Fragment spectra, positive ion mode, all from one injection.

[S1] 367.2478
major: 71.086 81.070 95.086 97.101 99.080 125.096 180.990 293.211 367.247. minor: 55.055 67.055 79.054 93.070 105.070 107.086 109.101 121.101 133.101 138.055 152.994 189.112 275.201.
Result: Ion formula C21H35O5+; adduct and structure open. Observed at 5.6 min.
Annotated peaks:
- 367.247 C21H35O5+ precursor
- 293.211 C18H29O3+
- 275.201 C18H27O2+
- 189.112 C9H17O4+
- 133.101 C10H13+
- 125.096 C8H13O+
- 109.101 C8H13+
- 107.086 C8H11+
- 105.070 C8H9+
- 99.080 C6H11O+
- 97.101 C7H13+
- 95.086 C7H11+
- 93.070 C7H9+
- 81.070 C6H9+
- 79.054 C6H7+
- 71.086 C5H11+
- 67.055 C5H7+
- 55.055 C4H7+

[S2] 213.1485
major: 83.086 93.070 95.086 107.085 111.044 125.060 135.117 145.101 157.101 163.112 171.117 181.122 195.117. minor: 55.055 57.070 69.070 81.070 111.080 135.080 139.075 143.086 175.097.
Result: Ion formula C12H21O3+; adduct and structure open. Observed at 5.7 min.
Annotated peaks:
- 181.122 C11H17O2+
- 163.112 C11H15O+
- 145.101 C11H13+
- 143.086 C11H11+
- 139.075 C8H11O2+
- 135.117 C10H15+
- 135.080 C9H11O+
- 125.060 C7H9O2+
- 111.080 C7H11O+
- 111.044 C6H7O2+
- 107.085 C8H11+
- 95.086 C7H11+
- 93.070 C7H9+
- 83.086 C6H11+
- 81.070 C6H9+
- 69.070 C5H9+
- 57.070 C4H9+
- 55.055 C4H7+

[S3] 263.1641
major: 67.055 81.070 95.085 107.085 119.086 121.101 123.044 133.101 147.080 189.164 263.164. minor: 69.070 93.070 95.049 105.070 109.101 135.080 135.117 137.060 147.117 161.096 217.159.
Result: Ion formula C16H23O3+; adduct and structure open. Possibly formed in the source. Observed at 5.6 min.
Annotated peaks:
- 263.164 C16H23O3+ precursor
- 217.159 C15H21O+
- 189.164 C14H21+
- 161.096 C11H13O+
- 147.117 C11H15+
- 147.080 C10H11O+
- 137.060 C8H9O2+
- 135.117 C10H15+
- 135.080 C9H11O+
- 133.101 C10H13+
- 123.044 C7H7O2+
- 119.086 C9H11+
- 109.101 C8H13+
- 107.085 C8H11+
- 105.070 C8H9+
- 95.085 C7H11+
- 95.049 C6H7O+
- 93.070 C7H9+
- 81.070 C6H9+
- 69.070 C5H9+
- 67.055 C5H7+

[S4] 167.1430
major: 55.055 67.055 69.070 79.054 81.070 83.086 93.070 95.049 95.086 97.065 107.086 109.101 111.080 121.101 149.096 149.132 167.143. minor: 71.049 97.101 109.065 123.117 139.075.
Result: Ion formula C11H19O+; adduct and structure open. Observed at 5.6 min.
Annotated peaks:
- 167.143 C11H19O+ precursor
- 149.132 C11H17+
- 123.117 C9H15+
- 111.080 C7H11O+
- 109.101 C8H13+
- 109.065 C7H9O+
- 107.086 C8H11+
- 97.101 C7H13+
- 97.065 C6H9O+
- 95.086 C7H11+
- 95.049 C6H7O+
- 93.070 C7H9+
- 83.086 C6H11+
- 81.070 C6H9+
- 79.054 C6H7+
- 71.049 C4H7O+
- 69.070 C5H9+
- 67.055 C5H7+
- 55.055 C4H7+

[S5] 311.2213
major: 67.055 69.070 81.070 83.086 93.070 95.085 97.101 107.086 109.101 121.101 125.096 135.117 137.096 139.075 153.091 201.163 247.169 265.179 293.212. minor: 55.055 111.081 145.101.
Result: Ion formula C18H31O4+; adduct and structure open. Observed at 5.7 min.
Annotated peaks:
- 293.212 C18H29O3+
- 265.179 C16H25O3+
- 247.169 C16H23O2+
- 201.163 C15H21+
- 153.091 C9H13O2+
- 145.101 C11H13+
- 139.075 C8H11O2+
- 137.096 C9H13O+
- 135.117 C10H15+
- 125.096 C8H13O+
- 111.081 C7H11O+
- 109.101 C8H13+
- 107.086 C8H11+
- 97.101 C7H13+
- 95.085 C7H11+
- 93.070 C7H9+
- 83.086 C6H11+
- 81.070 C6H9+
- 69.070 C5H9+
- 67.055 C5H7+
- 55.055 C4H7+

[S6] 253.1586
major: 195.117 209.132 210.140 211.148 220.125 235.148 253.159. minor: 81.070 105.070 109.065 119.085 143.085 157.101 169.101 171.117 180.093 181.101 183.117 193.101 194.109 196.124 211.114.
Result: Ion formula C18H21O+; adduct and structure open. Observed at 5.7 min.
Annotated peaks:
- 253.159 C18H21O+ precursor
- 235.148 C18H19+
- 220.125 C17H16+•
- 211.148 C16H19+
- 210.140 C16H18+•
- 209.132 C16H17+
- 196.124 C15H16+•
- 195.117 C15H15+
- 193.101 C15H13+
- 183.117 C14H15+
- 181.101 C14H13+
- 171.117 C13H15+
- 169.101 C13H13+
- 157.101 C12H13+
- 143.085 C11H11+
- 119.085 C9H11+
- 109.065 C7H9O+
- 105.070 C8H9+
- 81.070 C6H9+

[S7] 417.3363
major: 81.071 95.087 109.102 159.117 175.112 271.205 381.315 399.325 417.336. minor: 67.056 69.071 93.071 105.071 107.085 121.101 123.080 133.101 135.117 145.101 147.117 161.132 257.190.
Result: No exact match. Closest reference: cholestan-6-oxo-3,5-diol (LMST01010126), CC(C)CCCC(C)C1CCC2C3CC(=O)C4(O)CC(O)CCC4(C)C3CCC12C ([M+H-H2O]+ 401.3414), shifted by +15.9949 (+O). That gives C27H45O3+. Reads as an extra oxygen (hydroxylated or oxidized form). The formula is firmer than the structure. Observed at 5.5 min.
Annotated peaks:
- 417.336 C27H45O3+ precursor
- 399.325 C27H43O2+
- 381.315 C27H41O+
- 257.190 C18H25O+
- 175.112 C12H15O+
- 161.132 C12H17+
- 159.117 C12H15+
- 147.117 C11H15+
- 145.101 C11H13+
- 135.117 C10H15+
- 133.101 C10H13+
- 123.080 C8H11O+
- 107.085 C8H11+

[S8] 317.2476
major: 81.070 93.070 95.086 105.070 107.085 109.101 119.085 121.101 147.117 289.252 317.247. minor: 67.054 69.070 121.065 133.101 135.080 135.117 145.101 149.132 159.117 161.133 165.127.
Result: Ion formula C21H33O2+; adduct and structure open. Observed at 5.8 min.
Annotated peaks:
- 317.247 C21H33O2+ precursor
- 289.252 C20H33O+
- 165.127 C11H17O+
- 161.133 C12H17+
- 159.117 C12H15+
- 149.132 C11H17+
- 147.117 C11H15+
- 145.101 C11H13+
- 135.117 C10H15+
- 135.080 C9H11O+
- 133.101 C10H13+
- 121.065 C8H9O+
- 119.085 C9H11+
- 109.101 C8H13+
- 107.085 C8H11+
- 105.070 C8H9+
- 95.086 C7H11+
- 93.070 C7H9+
- 81.070 C6H9+
- 69.070 C5H9+
- 67.054 C5H7+

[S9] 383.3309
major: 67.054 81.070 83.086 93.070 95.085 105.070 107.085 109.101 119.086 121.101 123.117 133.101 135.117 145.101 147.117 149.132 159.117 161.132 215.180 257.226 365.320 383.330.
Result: Ion formula C27H43O+; adduct and structure open. Likely class: Steroids and steroid derivatives. Observed at 5.5 min.
Annotated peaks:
- 383.330 C27H43O+ precursor
- 365.320 C27H41+
- 257.226 C19H29+
- 215.180 C16H23+
- 161.132 C12H17+
- 159.117 C12H15+
- 149.132 C11H17+
- 147.117 C11H15+
- 145.101 C11H13+
- 135.117 C10H15+
- 133.101 C10H13+
- 123.117 C9H15+
- 119.086 C9H11+
- 109.101 C8H13+
- 107.085 C8H11+
- 105.070 C8H9+
- 95.085 C7H11+
- 93.070 C7H9+
- 83.086 C6H11+
- 81.070 C6H9+
- 67.054 C5H7+

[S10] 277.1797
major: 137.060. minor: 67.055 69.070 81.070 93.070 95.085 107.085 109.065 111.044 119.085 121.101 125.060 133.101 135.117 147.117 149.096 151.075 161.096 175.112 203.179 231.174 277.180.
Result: Ion formula C17H25O3+; adduct and structure open. Observed at 5.8 min.
Annotated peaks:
- 277.180 C17H25O3+ precursor
- 231.174 C16H23O+
- 203.179 C15H23+
- 175.112 C12H15O+
- 161.096 C11H13O+
- 147.117 C11H15+
- 137.060 C8H9O2+
- 135.117 C10H15+
- 111.044 C6H7O2+
- 109.065 C7H9O+
- 95.085 C7H11+
- 81.070 C6H9+

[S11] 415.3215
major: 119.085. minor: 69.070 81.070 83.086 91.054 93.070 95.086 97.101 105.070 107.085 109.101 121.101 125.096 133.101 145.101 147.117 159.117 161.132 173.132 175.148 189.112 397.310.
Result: Ion formula C27H43O3+; adduct and structure open. Likely class: Steroids and steroid derivatives. Observed at 5.5 min.
Annotated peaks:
- 397.310 C27H41O2+
- 159.117 C12H15+
- 125.096 C8H13O+
- 119.085 C9H11+
- 109.101 C8H13+
- 107.085 C8H11+
- 97.101 C7H13+
- 95.086 C7H11+
- 81.070 C6H9+

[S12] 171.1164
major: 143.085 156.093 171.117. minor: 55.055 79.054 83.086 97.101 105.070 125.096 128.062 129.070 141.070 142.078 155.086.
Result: Ion formula C13H15+; adduct and structure open. Observed at 5.8 min.
Annotated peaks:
- 171.117 C13H15+ precursor
- 156.093 C12H12+•
- 143.085 C11H11+
- 142.078 C11H10+•
- 141.070 C11H9+
- 129.070 C10H9+
- 128.062 C10H8+•
- 105.070 C8H9+
- 79.054 C6H7+
- 55.055 C4H7+

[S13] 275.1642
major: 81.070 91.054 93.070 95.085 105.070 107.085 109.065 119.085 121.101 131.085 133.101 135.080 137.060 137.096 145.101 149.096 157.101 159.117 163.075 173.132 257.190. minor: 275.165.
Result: Ion formula C17H23O3+; adduct and structure open. Observed at 5.6 min.
Annotated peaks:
- 275.165 C17H23O3+ precursor
- 173.132 C13H17+
- 163.075 C10H11O2+
- 159.117 C12H15+
- 157.101 C12H13+
- 149.096 C10H13O+
- 145.101 C11H13+
- 137.096 C9H13O+
- 137.060 C8H9O2+
- 135.080 C9H11O+
- 133.101 C10H13+
- 131.085 C10H11+
- 119.085 C9H11+
- 109.065 C7H9O+
- 107.085 C8H11+
- 105.070 C8H9+
- 95.085 C7H11+
- 93.070 C7H9+
- 91.054 C7H7+
- 81.070 C6H9+

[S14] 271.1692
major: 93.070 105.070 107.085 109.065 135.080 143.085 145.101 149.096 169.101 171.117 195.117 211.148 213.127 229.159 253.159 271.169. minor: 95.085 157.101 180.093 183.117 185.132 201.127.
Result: Ion formula C18H23O2+; adduct and structure open. Observed at 5.7 min.
Annotated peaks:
- 271.169 C18H23O2+ precursor
- 253.159 C18H21O+
- 229.159 C16H21O+
- 213.127 C15H17O+
- 211.148 C16H19+
- 201.127 C14H17O+
- 195.117 C15H15+
- 185.132 C14H17+
- 183.117 C14H15+
- 180.093 C14H12+•
- 171.117 C13H15+
- 169.101 C13H13+
- 157.101 C12H13+
- 149.096 C10H13O+
- 145.101 C11H13+
- 143.085 C11H11+
- 135.080 C9H11O+
- 109.065 C7H9O+
- 107.085 C8H11+
- 105.070 C8H9+
- 95.085 C7H11+
- 93.070 C7H9+

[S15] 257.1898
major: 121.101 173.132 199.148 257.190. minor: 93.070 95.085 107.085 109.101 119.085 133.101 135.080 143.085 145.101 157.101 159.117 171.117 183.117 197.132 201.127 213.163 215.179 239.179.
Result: Ion formula C18H25O+; adduct and structure open. Observed at 5.6 min.
Annotated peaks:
- 257.190 C18H25O+ precursor
- 239.179 C18H23+
- 215.179 C16H23+
- 213.163 C16H21+
- 201.127 C14H17O+
- 199.148 C15H19+
- 197.132 C15H17+
- 183.117 C14H15+
- 173.132 C13H17+
- 171.117 C13H15+
- 159.117 C12H15+
- 157.101 C12H13+
- 145.101 C11H13+
- 143.085 C11H11+
- 135.080 C9H11O+
- 133.101 C10H13+
- 119.085 C9H11+
- 109.101 C8H13+
- 107.085 C8H11+
- 95.085 C7H11+
- 93.070 C7H9+

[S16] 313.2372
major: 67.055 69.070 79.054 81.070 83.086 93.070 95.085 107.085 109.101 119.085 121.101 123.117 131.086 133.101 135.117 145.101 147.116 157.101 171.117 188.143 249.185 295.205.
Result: C18H33O4+; most likely C18H32O4 as [M+H]+. No structure assigned. Observed at 5.5 min.
Chance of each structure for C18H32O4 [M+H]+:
- dimethyl (E)-hexadec-7-enedioate, COC(=O)CCCCCC=CCCCCCCCC(=O)OC: 18%
- something else: 82%
Annotated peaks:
- 249.185 C16H25O2+
- 171.117 C13H15+
- 157.101 C12H13+
- 147.116 C11H15+
- 145.101 C11H13+
- 135.117 C10H15+
- 133.101 C10H13+
- 131.086 C10H11+
- 123.117 C9H15+
- 119.085 C9H11+
- 109.101 C8H13+
- 107.085 C8H11+
- 95.085 C7H11+
- 93.070 C7H9+
- 83.086 C6H11+
- 81.070 C6H9+
- 79.054 C6H7+
- 69.070 C5H9+
- 67.055 C5H7+

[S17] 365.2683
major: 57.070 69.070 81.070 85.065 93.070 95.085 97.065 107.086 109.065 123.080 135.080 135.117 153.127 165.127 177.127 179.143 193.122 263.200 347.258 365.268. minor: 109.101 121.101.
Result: Ion formula C22H37O4+; adduct and structure open. Observed at 5.7 min.
Annotated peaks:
- 365.268 C22H37O4+ precursor
- 347.258 C22H35O3+
- 263.200 C17H27O2+
- 193.122 C12H17O2+
- 179.143 C12H19O+
- 177.127 C12H17O+
- 165.127 C11H17O+
- 153.127 C10H17O+
- 135.117 C10H15+
- 135.080 C9H11O+
- 123.080 C8H11O+
- 109.101 C8H13+
- 109.065 C7H9O+
- 107.086 C8H11+
- 97.065 C6H9O+
- 95.085 C7H11+
- 93.070 C7H9+
- 85.065 C5H9O+
- 81.070 C6H9+
- 69.070 C5H9+
- 57.070 C4H9+

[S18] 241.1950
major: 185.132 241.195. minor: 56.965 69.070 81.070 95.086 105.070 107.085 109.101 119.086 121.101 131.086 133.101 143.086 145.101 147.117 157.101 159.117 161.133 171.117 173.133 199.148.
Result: Ion formula C18H25+; adduct and structure open. Observed at 5.7 min.
Annotated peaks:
- 241.195 C18H25+ precursor
- 199.148 C15H19+
- 185.132 C14H17+
- 173.133 C13H17+
- 171.117 C13H15+
- 161.133 C12H17+
- 159.117 C12H15+
- 157.101 C12H13+
- 147.117 C11H15+
- 145.101 C11H13+
- 143.086 C11H11+
- 133.101 C10H13+
- 131.086 C10H11+
- 119.086 C9H11+
- 109.101 C8H13+
- 107.085 C8H11+
- 105.070 C8H9+
- 95.086 C7H11+
- 81.070 C6H9+
- 69.070 C5H9+

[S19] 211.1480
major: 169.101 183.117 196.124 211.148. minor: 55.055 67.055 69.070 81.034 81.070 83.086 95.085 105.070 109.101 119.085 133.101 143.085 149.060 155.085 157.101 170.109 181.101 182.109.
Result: Ion formula C16H19+; adduct and structure open. Observed at 5.7 min.
Annotated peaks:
- 211.148 C16H19+ precursor
- 196.124 C15H16+•
- 183.117 C14H15+
- 182.109 C14H14+•
- 181.101 C14H13+
- 169.101 C13H13+
- 157.101 C12H13+
- 155.085 C12H11+
- 143.085 C11H11+
- 133.101 C10H13+
- 119.085 C9H11+
- 109.101 C8H13+
- 105.070 C8H9+
- 95.085 C7H11+
- 83.086 C6H11+
- 81.070 C6H9+
- 69.070 C5H9+
- 67.055 C5H7+
- 55.055 C4H7+

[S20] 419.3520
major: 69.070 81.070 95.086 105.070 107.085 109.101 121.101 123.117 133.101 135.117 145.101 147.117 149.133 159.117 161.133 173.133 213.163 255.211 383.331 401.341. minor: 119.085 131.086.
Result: Ion formula C27H47O3+; adduct and structure open. Observed at 5.6 min.
Annotated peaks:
- 401.341 C27H45O2+
- 383.331 C27H43O+
- 213.163 C16H21+
- 173.133 C13H17+
- 161.133 C12H17+
- 159.117 C12H15+
- 149.133 C11H17+
- 147.117 C11H15+
- 145.101 C11H13+
- 135.117 C10H15+
- 133.101 C10H13+
- 131.086 C10H11+
- 123.117 C9H15+
- 119.085 C9H11+
- 109.101 C8H13+
- 107.085 C8H11+
- 105.070 C8H9+
- 95.086 C7H11+
- 81.070 C6H9+
- 69.070 C5H9+

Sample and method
Source given for the study: environmental samples
Acquired on: Q Exactive
Study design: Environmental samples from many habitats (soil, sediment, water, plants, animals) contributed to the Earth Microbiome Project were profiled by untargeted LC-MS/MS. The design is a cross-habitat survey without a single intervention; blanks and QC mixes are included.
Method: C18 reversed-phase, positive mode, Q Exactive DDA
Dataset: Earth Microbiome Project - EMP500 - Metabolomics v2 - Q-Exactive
